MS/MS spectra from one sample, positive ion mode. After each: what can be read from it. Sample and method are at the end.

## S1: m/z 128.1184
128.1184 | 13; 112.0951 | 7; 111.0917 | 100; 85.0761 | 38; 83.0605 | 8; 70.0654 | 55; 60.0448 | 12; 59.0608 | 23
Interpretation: Ion formula C6H14N3+; adduct and structure open. Estimated probability 1.00. It comes off at 441 s.
Assigned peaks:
128.1184: C6H14N3+ precursor
111.0917: C6H11N2+ (loss of NH3)
85.0761: C4H9N2+ (loss of C2H5N)
83.0605: C4H7N2+ (loss of C2H7N)
70.0654: C4H8N+ (loss of C2H6N2)
59.0608: C2H7N2+ (loss of C4H7N)
Chance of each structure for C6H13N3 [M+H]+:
2-(2-methyl-4,5-dihydroimidazol-1-yl)ethanamine, CC1=NCCN1CCN, p=0.10
something else, p=0.90

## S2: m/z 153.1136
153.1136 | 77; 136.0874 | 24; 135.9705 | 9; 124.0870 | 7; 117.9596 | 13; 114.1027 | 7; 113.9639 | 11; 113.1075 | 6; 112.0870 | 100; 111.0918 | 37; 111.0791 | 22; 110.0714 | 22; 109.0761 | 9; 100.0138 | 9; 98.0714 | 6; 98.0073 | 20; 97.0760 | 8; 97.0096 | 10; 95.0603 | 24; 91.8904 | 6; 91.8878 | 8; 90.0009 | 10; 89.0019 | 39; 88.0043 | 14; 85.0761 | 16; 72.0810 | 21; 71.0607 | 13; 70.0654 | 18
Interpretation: Ion formula C7H13N4+; adduct and structure open. Estimated probability 1.00. It comes off at 411 s.
Assigned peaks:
153.1136: C7H13N4+ precursor
136.0874: C7H10N3+ (loss of NH3)
124.0870: C6H10N3+ (loss of CH3N)
114.1027: C5H12N3+ (loss of C2HN)
113.1075: C6H13N2+ (loss of CN2)
112.0870: C5H10N3+ (loss of C2H3N)
111.0918: C6H11N2+ (loss of CH2N2)
110.0714: C5H8N3+ (loss of C2H5N)
109.0761: C6H9N2+ (loss of CH4N2)
98.0714: C4H8N3+ (loss of C3H5N)
97.0760: C5H9N2+ (loss of C2H4N2)
95.0603: C5H7N2+ (loss of C2H6N2)
85.0761: C4H9N2+ (loss of C3H4N2)
72.0810: C4H10N+ (loss of C3H3N3)
71.0607: C3H7N2+ (loss of C4H6N2)
70.0654: C4H8N+ (loss of C3H5N3)

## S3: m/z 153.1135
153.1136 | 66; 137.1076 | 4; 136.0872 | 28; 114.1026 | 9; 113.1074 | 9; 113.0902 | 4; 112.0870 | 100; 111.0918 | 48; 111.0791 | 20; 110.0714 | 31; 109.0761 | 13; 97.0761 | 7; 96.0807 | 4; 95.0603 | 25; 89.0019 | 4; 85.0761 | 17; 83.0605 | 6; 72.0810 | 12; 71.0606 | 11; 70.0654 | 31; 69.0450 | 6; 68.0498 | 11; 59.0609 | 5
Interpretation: Ion formula C7H13N4+; adduct and structure open. Estimated probability 1.00. It comes off at 433 s.
Assigned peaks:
153.1136: C7H13N4+ precursor
136.0872: C7H10N3+ (loss of NH3)
114.1026: C5H12N3+ (loss of C2HN)
113.1074: C6H13N2+ (loss of CN2)
112.0870: C5H10N3+ (loss of C2H3N)
111.0918: C6H11N2+ (loss of CH2N2)
110.0714: C5H8N3+ (loss of C2H5N)
109.0761: C6H9N2+ (loss of CH4N2)
97.0761: C5H9N2+ (loss of C2H4N2)
96.0807: C6H10N+ (loss of CH3N3)
95.0603: C5H7N2+ (loss of C2H6N2)
85.0761: C4H9N2+ (loss of C3H4N2)
83.0605: C4H7N2+ (loss of C3H6N2)
72.0810: C4H10N+ (loss of C3H3N3)
71.0606: C3H7N2+ (loss of C4H6N2)
70.0654: C4H8N+ (loss of C3H5N3)
69.0450: C3H5N2+ (loss of C4H8N2)
68.0498: C4H6N+ (loss of C3H7N3)
59.0609: C2H7N2+ (loss of C5H6N2)

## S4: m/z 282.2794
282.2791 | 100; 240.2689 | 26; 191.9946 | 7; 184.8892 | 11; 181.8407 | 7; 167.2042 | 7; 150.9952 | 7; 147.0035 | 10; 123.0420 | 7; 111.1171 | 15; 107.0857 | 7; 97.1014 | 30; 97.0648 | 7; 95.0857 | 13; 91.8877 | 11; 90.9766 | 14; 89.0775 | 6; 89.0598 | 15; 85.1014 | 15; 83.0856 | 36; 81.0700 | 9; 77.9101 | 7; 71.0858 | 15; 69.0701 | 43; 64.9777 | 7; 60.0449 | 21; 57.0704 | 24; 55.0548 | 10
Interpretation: Ion formula C18H36NO+; adduct and structure open. Estimated probability 1.00. It comes off at 407 s.
Assigned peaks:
282.2791: C18H36NO+ precursor
240.2689: C16H34N+ (loss of C2H2O)
111.1171: C8H15+
107.0857: C8H11+
97.1014: C7H13+
97.0648: C6H9O+
95.0857: C7H11+
85.1014: C6H13+
83.0856: C6H11+
81.0700: C6H9+
71.0858: C5H11+
69.0701: C5H9+
60.0449: C2H6NO+
57.0704: C4H9+
55.0548: C4H7+
Chance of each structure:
CCCCCCC=CCCCCCCCCNC(C)=O as [M+H]+ (in silico), p=0.08
N-[(2S,3R)-3-hydroxyhexadecan-2-yl]acetamide, CCCCCCCCCCCCCC(O)C(C)NC(C)=O as [M+H-H2O]+, p=0.04
something else, p=0.88

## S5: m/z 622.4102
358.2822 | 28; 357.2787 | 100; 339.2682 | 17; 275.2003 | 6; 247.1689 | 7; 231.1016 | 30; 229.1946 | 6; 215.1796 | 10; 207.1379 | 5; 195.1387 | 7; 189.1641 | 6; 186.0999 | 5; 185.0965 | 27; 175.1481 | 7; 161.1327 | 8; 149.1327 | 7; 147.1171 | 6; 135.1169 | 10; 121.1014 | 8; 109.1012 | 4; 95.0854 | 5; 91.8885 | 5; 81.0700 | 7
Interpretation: Likely formula C38H52O6 ([M+NH4]+, ion C38H56NO6+). Likely class: Steroids and steroid derivatives. Estimated probability 0.93. It comes off at 410 s.
Assigned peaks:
357.2787: C24H37O2+
339.2682: C24H35O+
275.2003: C18H27O2+
247.1689: C16H23O2+
231.1016: C14H15O3+
229.1946: C17H25+
215.1796: C16H23+
207.1379: C13H19O2+
195.1387: C12H19O2+
189.1641: C14H21+
185.0965: C13H13O+
175.1481: C13H19+
161.1327: C12H17+
149.1327: C11H17+
147.1171: C11H15+
135.1169: C10H15+
121.1014: C9H13+
109.1012: C8H13+
95.0854: C7H11+
81.0700: C6H9+
Chance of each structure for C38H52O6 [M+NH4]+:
COc1ccc2cc(C(C)C(=O)OC3CCC4(C)C(C3)CC(O)C3C4CCC4(C)C(C(C)CCC(=O)O)CCC34)ccc2c1 (in silico), p=0.09
COc1ccc2cc(C(C)C(=O)OC3CCC4(C)C(CCC5C4CC(O)C4(C)C(C(C)CCC(=O)O)CCC54)C3)ccc2c1 (in silico), p=0.03
something else, p=0.88

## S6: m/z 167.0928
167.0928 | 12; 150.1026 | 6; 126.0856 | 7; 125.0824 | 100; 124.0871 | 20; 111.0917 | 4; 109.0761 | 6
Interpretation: Likely formula C7H10N4O ([M+H]+, ion C7H11N4O+). Likely class: Organonitrogen compounds. Estimated probability 0.95. It comes off at 446 s.
Assigned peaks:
167.0928: C7H11N4O+ precursor
125.0824: C5H9N4+ (loss of C2H2O)
124.0871: C6H10N3+ (loss of HNCO)
111.0917: C6H11N2+ (loss of CN2O)
109.0761: C6H9N2+ (loss of CH2N2O)
Chance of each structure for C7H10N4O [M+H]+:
CC(=O)Nc1nc(C)nc(C)n1 (in silico), p=0.06
CC(=O)Nc1nnc(C)c(C)n1 (in silico), p=0.05
N-[6-(methylamino)pyrimidin-4-yl]acetamide, CNc1cc(NC(C)=O)ncn1, p=0.04
something else, p=0.85

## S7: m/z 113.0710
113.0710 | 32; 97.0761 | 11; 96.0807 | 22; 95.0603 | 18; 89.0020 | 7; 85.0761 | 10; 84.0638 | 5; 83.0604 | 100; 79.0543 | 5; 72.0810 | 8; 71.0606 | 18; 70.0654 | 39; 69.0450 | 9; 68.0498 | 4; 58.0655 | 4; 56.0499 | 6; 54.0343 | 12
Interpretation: Likely formula C5H8N2O ([M+H]+, ion C5H9N2O+). Estimated probability 0.77. It comes off at 432 s.
Assigned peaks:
113.0710: C5H9N2O+ precursor
95.0603: C5H7N2+ (loss of H2O)
85.0761: C4H9N2+ (loss of CO)
83.0604: C4H7N2+ (loss of CH2O)
71.0606: C3H7N2+ (loss of C2H2O)
70.0654: C4H8N+ (loss of HNCO)
69.0450: C3H5N2+ (loss of C2H4O)
68.0498: C4H6N+ (loss of CH3NO)
58.0655: C3H8N+ (loss of C2HNO)
56.0499: C3H6N+ (loss of C2H3NO)
54.0343: C3H4N+ (loss of C2H5NO)

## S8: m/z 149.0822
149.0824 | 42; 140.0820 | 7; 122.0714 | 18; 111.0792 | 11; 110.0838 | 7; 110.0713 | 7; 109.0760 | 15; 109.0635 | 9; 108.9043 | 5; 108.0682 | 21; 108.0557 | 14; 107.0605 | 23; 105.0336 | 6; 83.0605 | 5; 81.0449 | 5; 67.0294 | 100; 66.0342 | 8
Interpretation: Ion formula C7H9N4+; adduct and structure open. Estimated probability 1.00. It comes off at 419 s.
Assigned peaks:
149.0824: C7H9N4+ precursor
122.0714: C6H8N3+ (loss of HCN)
110.0713: C5H8N3+ (loss of C2HN)
109.0760: C6H9N2+ (loss of CN2)
108.0682: C6H8N2+•
108.0557: C5H6N3+ (loss of C2H3N)
107.0605: C6H7N2+ (loss of CH2N2)
83.0605: C4H7N2+ (loss of C3H2N2)
81.0449: C4H5N2+ (loss of C3H4N2)
67.0294: C3H3N2+ (loss of C4H6N2)
66.0342: C4H4N+ (loss of C3H5N3)

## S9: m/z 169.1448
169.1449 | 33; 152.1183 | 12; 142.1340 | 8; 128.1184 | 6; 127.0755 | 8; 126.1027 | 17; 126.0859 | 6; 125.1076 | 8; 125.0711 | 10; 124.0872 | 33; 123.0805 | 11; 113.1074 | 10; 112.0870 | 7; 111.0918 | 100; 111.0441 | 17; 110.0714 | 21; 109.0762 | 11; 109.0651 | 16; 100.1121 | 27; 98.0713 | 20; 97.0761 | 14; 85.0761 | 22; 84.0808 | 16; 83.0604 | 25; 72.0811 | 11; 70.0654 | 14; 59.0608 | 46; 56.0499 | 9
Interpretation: Likely formula C8H16N4 ([M+H]+, ion C8H17N4+). Estimated probability 0.82. It comes off at 434 s.
Assigned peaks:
169.1449: C8H17N4+ precursor
152.1183: C8H14N3+ (loss of NH3)
142.1340: C7H16N3+ (loss of HCN)
128.1184: C6H14N3+ (loss of C2H3N)
126.1027: C6H12N3+ (loss of C2H5N)
125.1076: C7H13N2+ (loss of CH4N2)
124.0872: C6H10N3+ (loss of C2H7N)
113.1074: C6H13N2+ (loss of C2H4N2)
112.0870: C5H10N3+ (loss of C3H7N)
111.0918: C6H11N2+ (loss of C2H6N2)
110.0714: C5H8N3+ (loss of C3H9N)
109.0762: C6H9N2+ (loss of C2H8N2)
100.1121: C6H14N+ (loss of C2H3N3)
98.0713: C4H8N3+ (loss of C4H9N)
97.0761: C5H9N2+ (loss of C3H8N2)
85.0761: C4H9N2+ (loss of C4H8N2)
84.0808: C5H10N+ (loss of C3H7N3)
83.0604: C4H7N2+ (loss of C4H10N2)
72.0811: C4H10N+ (loss of C4H7N3)
70.0654: C4H8N+ (loss of C4H9N3)
59.0608: C2H7N2+
56.0499: C3H6N+

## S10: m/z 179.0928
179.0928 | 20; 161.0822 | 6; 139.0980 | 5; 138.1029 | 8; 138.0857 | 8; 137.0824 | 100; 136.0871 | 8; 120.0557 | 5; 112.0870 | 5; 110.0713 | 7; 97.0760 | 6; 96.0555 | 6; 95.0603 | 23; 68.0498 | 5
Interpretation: Ion formula C8H11N4O+; adduct and structure open. Estimated probability 0.96. It comes off at 445 s.
Assigned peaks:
179.0928: C8H11N4O+ precursor
161.0822: C8H9N4+ (loss of H2O)
137.0824: C6H9N4+ (loss of C2H2O)
136.0871: C7H10N3+ (loss of HNCO)
120.0557: C6H6N3+ (loss of C2H5NO)
112.0870: C5H10N3+ (loss of C3HNO)
110.0713: C5H8N3+ (loss of C3H3NO)
97.0760: C5H9N2+ (loss of C3H2N2O)
96.0555: C4H6N3+ (loss of C4H5NO)
95.0603: C5H7N2+ (loss of C3H4N2O)
68.0498: C4H6N+

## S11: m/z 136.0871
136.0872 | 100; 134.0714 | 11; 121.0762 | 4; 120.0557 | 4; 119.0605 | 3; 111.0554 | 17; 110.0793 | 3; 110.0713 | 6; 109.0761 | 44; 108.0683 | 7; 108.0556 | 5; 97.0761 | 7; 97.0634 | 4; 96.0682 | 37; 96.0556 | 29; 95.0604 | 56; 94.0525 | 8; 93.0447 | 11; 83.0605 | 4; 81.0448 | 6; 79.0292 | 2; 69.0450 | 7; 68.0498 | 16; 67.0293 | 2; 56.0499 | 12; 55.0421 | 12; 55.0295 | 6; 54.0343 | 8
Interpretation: Ion formula C7H10N3+; adduct and structure open. Estimated probability 0.94. It comes off at 444 s.
Assigned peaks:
136.0872: C7H10N3+ precursor
120.0557: C6H6N3+ (loss of CH4)
119.0605: C7H7N2+ (loss of NH3)
110.0713: C5H8N3+ (loss of C2H2)
109.0761: C6H9N2+ (loss of HCN)
108.0683: C6H8N2+•
108.0556: C5H6N3+ (loss of C2H4)
97.0761: C5H9N2+ (loss of C2HN)
96.0556: C4H6N3+ (loss of C3H4)
95.0604: C5H7N2+ (loss of C2H3N)
94.0525: C5H6N2+•
93.0447: C5H5N2+ (loss of C2H5N)
83.0605: C4H7N2+ (loss of C3H3N)
81.0448: C4H5N2+ (loss of C3H5N)
79.0292: C4H3N2+ (loss of C3H7N)
69.0450: C3H5N2+ (loss of C4H5N)
68.0498: C4H6N+ (loss of C3H4N2)
67.0293: C3H3N2+ (loss of C4H7N)
56.0499: C3H6N+ (loss of C4H4N2)
55.0295: C2H3N2+ (loss of C5H7N)
54.0343: C3H4N+ (loss of C4H6N2)

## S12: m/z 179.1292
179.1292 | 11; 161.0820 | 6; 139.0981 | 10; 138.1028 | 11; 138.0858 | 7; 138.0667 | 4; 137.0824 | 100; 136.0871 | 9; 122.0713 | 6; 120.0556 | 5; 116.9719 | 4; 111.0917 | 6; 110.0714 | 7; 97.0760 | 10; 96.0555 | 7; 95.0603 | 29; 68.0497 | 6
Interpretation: Ion formula C9H15N4+; adduct and structure open. Estimated probability 1.00. It comes off at 442 s.
Assigned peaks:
179.1292: C9H15N4+ precursor
139.0981: C6H11N4+ (loss of C3H4)
138.1028: C7H12N3+ (loss of C2H3N)
137.0824: C6H9N4+ (loss of C3H6)
136.0871: C7H10N3+ (loss of C2H5N)
122.0713: C6H8N3+ (loss of C3H7N)
120.0556: C6H6N3+ (loss of C3H9N)
111.0917: C6H11N2+ (loss of C3H4N2)
110.0714: C5H8N3+ (loss of C4H7N)
97.0760: C5H9N2+ (loss of C4H6N2)
96.0555: C4H6N3+ (loss of C5H9N)
95.0603: C5H7N2+ (loss of C4H8N2)
68.0497: C4H6N+

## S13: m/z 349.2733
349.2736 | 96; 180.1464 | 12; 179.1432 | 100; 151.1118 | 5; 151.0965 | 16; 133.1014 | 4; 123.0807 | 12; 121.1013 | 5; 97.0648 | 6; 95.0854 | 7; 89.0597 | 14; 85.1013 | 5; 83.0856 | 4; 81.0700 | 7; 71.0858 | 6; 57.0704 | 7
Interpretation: Ion formula C22H37O3+; adduct and structure open. Estimated probability 0.99. It comes off at 401 s.
Assigned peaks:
349.2736: C22H37O3+ precursor
179.1432: C12H19O+
151.1118: C10H15O+
133.1014: C10H13+
123.0807: C8H11O+
121.1013: C9H13+
97.0648: C6H9O+
95.0854: C7H11+
85.1013: C6H13+
83.0856: C6H11+
81.0700: C6H9+
71.0858: C5H11+
57.0704: C4H9+

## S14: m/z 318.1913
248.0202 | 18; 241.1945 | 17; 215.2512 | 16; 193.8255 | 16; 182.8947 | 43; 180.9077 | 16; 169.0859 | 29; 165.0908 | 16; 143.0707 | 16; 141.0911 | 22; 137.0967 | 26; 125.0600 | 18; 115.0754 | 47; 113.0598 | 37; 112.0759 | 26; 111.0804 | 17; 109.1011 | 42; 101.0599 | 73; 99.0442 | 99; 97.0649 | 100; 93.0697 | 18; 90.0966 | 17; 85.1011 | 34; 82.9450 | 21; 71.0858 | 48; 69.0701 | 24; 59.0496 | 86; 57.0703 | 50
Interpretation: Ion formula C15H28NO6+; adduct and structure open. Estimated probability 0.93. It comes off at 427 s.
Assigned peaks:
169.0859: C9H13O3+
165.0908: C10H13O2+
143.0707: C7H11O3+
141.0911: C8H13O2+
137.0967: C9H13O+
125.0600: C7H9O2+
115.0754: C6H11O2+
113.0598: C6H9O2+
111.0804: C7H11O+
109.1011: C8H13+
101.0599: C5H9O2+
99.0442: C5H7O2+
97.0649: C6H9O+
93.0697: C7H9+
85.1011: C6H13+
71.0858: C5H11+
69.0701: C5H9+
59.0496: C3H7O+
57.0703: C4H9+

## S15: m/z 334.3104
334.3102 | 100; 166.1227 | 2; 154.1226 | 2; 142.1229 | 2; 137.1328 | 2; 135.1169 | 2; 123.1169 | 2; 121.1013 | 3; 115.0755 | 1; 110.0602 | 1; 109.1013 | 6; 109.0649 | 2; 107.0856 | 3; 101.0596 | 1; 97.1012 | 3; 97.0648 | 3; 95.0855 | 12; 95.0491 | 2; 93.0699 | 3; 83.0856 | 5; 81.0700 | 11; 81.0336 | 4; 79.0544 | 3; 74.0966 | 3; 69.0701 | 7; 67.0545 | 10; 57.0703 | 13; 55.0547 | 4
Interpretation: Ion formula C22H40NO+; adduct and structure open. Likely class: Fatty Acyls. Estimated probability 1.00. It comes off at 422 s.
Assigned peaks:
334.3102: C22H40NO+ precursor
166.1227: C10H16NO+
154.1226: C9H16NO+
142.1229: C8H16NO+
137.1328: C10H17+
135.1169: C10H15+
123.1169: C9H15+
121.1013: C9H13+
110.0602: C6H8NO+
109.1013: C8H13+
109.0649: C7H9O+
107.0856: C8H11+
97.1012: C7H13+
97.0648: C6H9O+
95.0855: C7H11+
95.0491: C6H7O+
93.0699: C7H9+
83.0856: C6H11+
81.0700: C6H9+
81.0336: C5H5O+
79.0544: C6H7+
74.0966: C4H12N+
69.0701: C5H9+
67.0545: C5H7+
57.0703: C4H9+
55.0547: C4H7+

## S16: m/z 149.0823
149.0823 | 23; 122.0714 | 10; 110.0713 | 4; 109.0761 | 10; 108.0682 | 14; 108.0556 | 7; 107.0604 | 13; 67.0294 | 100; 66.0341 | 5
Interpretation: Ion formula C7H9N4+; adduct and structure open. Estimated probability 1.00. It comes off at 440 s.
Assigned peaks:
149.0823: C7H9N4+ precursor
122.0714: C6H8N3+ (loss of HCN)
110.0713: C5H8N3+ (loss of C2HN)
109.0761: C6H9N2+ (loss of CN2)
108.0682: C6H8N2+•
108.0556: C5H6N3+ (loss of C2H3N)
107.0604: C6H7N2+ (loss of CH2N2)
67.0294: C3H3N2+ (loss of C4H6N2)
66.0341: C4H4N+ (loss of C3H5N3)

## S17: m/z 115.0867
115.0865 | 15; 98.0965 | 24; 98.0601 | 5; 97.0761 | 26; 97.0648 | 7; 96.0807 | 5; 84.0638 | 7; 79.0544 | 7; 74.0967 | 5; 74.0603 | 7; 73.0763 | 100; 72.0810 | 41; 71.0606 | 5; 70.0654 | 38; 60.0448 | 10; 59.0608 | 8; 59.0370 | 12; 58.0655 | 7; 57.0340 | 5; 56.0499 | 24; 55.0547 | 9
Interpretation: Likely formula C5H10N2O ([M+H]+, ion C5H11N2O+). Estimated probability 0.89. It comes off at 427 s.
Assigned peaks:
115.0865: C5H11N2O+ precursor
98.0601: C5H8NO+ (loss of NH3)
97.0761: C5H9N2+ (loss of H2O)
74.0603: C3H8NO+ (loss of C2H3N)
73.0763: C3H9N2+ (loss of C2H2O)
72.0810: C4H10N+ (loss of HNCO)
71.0606: C3H7N2+ (loss of C2H4O)
70.0654: C4H8N+ (loss of CH3NO)
60.0448: C2H6NO+ (loss of C3H5N)
59.0608: C2H7N2+ (loss of C3H4O)
58.0655: C3H8N+ (loss of C2H3NO)
57.0340: C3H5O+ (loss of C2H6N2)
56.0499: C3H6N+ (loss of C2H5NO)
55.0547: C4H7+ (loss of CH4N2O)

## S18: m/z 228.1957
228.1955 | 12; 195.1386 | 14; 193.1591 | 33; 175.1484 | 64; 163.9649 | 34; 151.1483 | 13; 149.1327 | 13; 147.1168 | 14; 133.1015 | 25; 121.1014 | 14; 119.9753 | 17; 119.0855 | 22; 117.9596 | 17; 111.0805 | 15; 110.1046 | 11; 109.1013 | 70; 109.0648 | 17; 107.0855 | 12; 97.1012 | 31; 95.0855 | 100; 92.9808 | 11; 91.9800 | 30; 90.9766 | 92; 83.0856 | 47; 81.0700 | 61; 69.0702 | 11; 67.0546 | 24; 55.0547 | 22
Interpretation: Ion formula C13H26NO2+; adduct and structure open. Estimated probability 1.00. It comes off at 421 s.
Assigned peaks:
228.1955: C13H26NO2+ precursor
193.1591: C13H21O+ (loss of H2O + NH3)
175.1484: C13H19+ (loss of 2 H2O + NH3)
151.1483: C11H19+ (loss of C2H7NO2)
149.1327: C11H17+ (loss of C2H9NO2)
147.1168: C11H15+ (loss of C2H11NO2)
133.1015: C10H13+ (loss of C3H13NO2)
121.1014: C9H13+
119.0855: C9H11+
111.0805: C7H11O+
109.1013: C8H13+
109.0648: C7H9O+
107.0855: C8H11+
97.1012: C7H13+
95.0855: C7H11+
83.0856: C6H11+
81.0700: C6H9+
69.0702: C5H9+
67.0546: C5H7+
55.0547: C4H7+

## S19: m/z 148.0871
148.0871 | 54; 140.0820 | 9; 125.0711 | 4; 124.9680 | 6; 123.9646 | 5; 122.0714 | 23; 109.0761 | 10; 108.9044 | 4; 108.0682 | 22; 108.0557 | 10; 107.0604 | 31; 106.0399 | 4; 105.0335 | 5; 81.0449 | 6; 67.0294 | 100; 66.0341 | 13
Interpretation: Ion formula C8H10N3+; adduct and structure open. Estimated probability 1.00. It comes off at 429 s.
Assigned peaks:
148.0871: C8H10N3+ precursor
122.0714: C6H8N3+ (loss of C2H2)
109.0761: C6H9N2+ (loss of C2HN)
108.0682: C6H8N2+•
108.0557: C5H6N3+ (loss of C3H4)
107.0604: C6H7N2+ (loss of C2H3N)
106.0399: C5H4N3+ (loss of C3H6)
81.0449: C4H5N2+ (loss of C4H5N)
67.0294: C3H3N2+ (loss of C5H7N)
66.0341: C4H4N+ (loss of C4H6N2)

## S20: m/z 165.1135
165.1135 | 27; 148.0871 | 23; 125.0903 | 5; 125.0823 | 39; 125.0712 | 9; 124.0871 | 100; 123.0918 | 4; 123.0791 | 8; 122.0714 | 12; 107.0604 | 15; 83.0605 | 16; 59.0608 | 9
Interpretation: Ion formula C8H13N4+; adduct and structure open. Estimated probability 1.00. It comes off at 428 s.
Assigned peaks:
165.1135: C8H13N4+ precursor
148.0871: C8H10N3+ (loss of NH3)
125.0823: C5H9N4+ (loss of C3H4)
124.0871: C6H10N3+ (loss of C2H3N)
123.0918: C7H11N2+ (loss of CH2N2)
122.0714: C6H8N3+ (loss of C2H5N)
107.0604: C6H7N2+ (loss of C2H6N2)
83.0605: C4H7N2+ (loss of C4H6N2)
59.0608: C2H7N2+

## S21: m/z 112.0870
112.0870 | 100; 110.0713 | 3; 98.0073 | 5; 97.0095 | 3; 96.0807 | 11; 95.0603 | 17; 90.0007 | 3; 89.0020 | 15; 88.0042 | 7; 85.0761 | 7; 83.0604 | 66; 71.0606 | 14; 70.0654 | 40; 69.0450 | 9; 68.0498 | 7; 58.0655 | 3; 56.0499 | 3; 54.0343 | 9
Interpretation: Ion formula C5H10N3+; adduct and structure open. Estimated probability 1.00. It comes off at 424 s.
Assigned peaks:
112.0870: C5H10N3+ precursor
95.0603: C5H7N2+ (loss of NH3)
85.0761: C4H9N2+ (loss of HCN)
83.0604: C4H7N2+ (loss of CH3N)
71.0606: C3H7N2+ (loss of C2H3N)
70.0654: C4H8N+ (loss of CH2N2)
69.0450: C3H5N2+ (loss of C2H5N)
68.0498: C4H6N+ (loss of CH4N2)
58.0655: C3H8N+ (loss of C2H2N2)
56.0499: C3H6N+ (loss of C2H4N2)
54.0343: C3H4N+ (loss of C2H6N2)

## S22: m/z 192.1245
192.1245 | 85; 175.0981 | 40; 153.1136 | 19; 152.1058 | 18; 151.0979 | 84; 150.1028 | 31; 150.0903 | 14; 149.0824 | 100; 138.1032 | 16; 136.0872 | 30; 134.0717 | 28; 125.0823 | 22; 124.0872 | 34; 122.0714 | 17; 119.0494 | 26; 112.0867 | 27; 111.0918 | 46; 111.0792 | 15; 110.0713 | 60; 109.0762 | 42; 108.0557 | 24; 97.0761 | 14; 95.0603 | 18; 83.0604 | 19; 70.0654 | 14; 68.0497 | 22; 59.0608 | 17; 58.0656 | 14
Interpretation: Ion formula probably C9H14N5+. Estimated probability 0.87. It comes off at 440 s.
Assigned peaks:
192.1245: C9H14N5+ precursor
175.0981: C9H11N4+ (loss of NH3)
153.1136: C7H13N4+ (loss of C2HN)
152.1058: C7H12N4+•
151.0979: C7H11N4+ (loss of C2H3N)
150.1028: C8H12N3+ (loss of CH2N2)
150.0903: C7H10N4+•
149.0824: C7H9N4+ (loss of C2H5N)
138.1032: C7H12N3+ (loss of C2H2N2)
136.0872: C7H10N3+ (loss of C2H4N2)
134.0717: C7H8N3+ (loss of C2H6N2)
125.0823: C5H9N4+ (loss of C4H5N)
124.0872: C6H10N3+ (loss of C3H4N2)
122.0714: C6H8N3+ (loss of C3H6N2)
112.0867: C5H10N3+ (loss of C4H4N2)
111.0918: C6H11N2+ (loss of C3H3N3)
110.0713: C5H8N3+ (loss of C4H6N2)
109.0762: C6H9N2+ (loss of C3H5N3)
108.0557: C5H6N3+ (loss of C4H8N2)
97.0761: C5H9N2+ (loss of C4H5N3)
95.0603: C5H7N2+ (loss of C4H7N3)
83.0604: C4H7N2+
70.0654: C4H8N+
68.0497: C4H6N+
59.0608: C2H7N2+
58.0656: C3H8N+
